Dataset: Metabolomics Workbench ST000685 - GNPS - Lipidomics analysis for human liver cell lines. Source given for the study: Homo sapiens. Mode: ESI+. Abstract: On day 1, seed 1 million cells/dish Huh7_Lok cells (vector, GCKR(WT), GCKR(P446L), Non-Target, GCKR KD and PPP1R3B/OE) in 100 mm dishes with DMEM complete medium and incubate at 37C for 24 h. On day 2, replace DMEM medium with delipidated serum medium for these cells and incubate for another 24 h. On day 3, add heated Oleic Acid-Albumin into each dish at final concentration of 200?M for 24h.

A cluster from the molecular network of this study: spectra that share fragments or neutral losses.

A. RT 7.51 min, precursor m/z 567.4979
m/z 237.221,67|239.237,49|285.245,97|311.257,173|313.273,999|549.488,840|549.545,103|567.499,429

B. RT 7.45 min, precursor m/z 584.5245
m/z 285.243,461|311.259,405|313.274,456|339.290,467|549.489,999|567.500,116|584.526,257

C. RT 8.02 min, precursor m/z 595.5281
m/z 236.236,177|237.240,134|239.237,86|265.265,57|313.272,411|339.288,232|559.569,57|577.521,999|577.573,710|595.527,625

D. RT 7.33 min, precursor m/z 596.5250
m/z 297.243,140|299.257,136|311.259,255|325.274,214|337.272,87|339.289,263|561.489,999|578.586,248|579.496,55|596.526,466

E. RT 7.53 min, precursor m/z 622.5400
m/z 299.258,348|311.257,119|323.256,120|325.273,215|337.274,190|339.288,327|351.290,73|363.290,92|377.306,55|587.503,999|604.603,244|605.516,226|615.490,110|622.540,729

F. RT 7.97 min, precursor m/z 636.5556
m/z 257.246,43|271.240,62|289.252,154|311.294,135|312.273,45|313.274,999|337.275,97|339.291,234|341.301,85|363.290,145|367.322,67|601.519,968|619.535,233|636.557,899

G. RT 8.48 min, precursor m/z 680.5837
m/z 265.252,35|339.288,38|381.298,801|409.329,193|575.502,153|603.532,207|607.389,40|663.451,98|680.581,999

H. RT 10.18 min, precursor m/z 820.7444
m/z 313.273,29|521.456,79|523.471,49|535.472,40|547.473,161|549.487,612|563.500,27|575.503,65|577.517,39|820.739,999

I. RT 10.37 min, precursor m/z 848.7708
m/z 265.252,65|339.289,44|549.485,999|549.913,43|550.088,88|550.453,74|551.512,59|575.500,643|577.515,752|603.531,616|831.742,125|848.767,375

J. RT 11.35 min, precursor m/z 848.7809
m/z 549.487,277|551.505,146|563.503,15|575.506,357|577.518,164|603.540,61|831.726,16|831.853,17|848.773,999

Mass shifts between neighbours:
I - B: 264.246 (+C18H32O)
H - B: 236.220 (+C16H28O)
B - A: 17.027 (+H3N)
D - B: 12.000 (+C)
F - B: 52.031 (+C4H4)
I - G: 168.187 (+C12H24)
J - H: 28.036 (+C2H4)
C - A: 28.030 (+C2H4)
E - D: 26.015 (+C2H2)

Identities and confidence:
B: DG 32:1, C35H66O5, [M+NH4]+; diacylglycerol by its class-specific fragments.
I: Level 3: TG 50:2 | C53H98O6 | [M+NH4]+.
H: Lipid TG 48:2 (C51H94O6, [M+NH4]+), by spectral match. Class: triacylglycerol.
A: Likely formula C35H66O5 ([M+H]+, ion C35H67O5+). Class: Glycerolipids.
D: Fragments are those of a diacylglycerol. Mass fits DG 33:2, C36H66O5, as [M+NH4]+. Only the total of carbons and double bonds is known.
F: diacylglycerol; DG 36:3; C39H70O5; [M+NH4]+.
G: Likely formula C41H74O6 ([M+NH4]+, ion C41H78NO6+).
J: Tentative composition C53H102NO6+.
C: Likely formula C37H70O5 ([M+H]+, ion C37H71O5+).
E: diacylglycerol; DG 35:3; C38H68O5; [M+NH4]+.
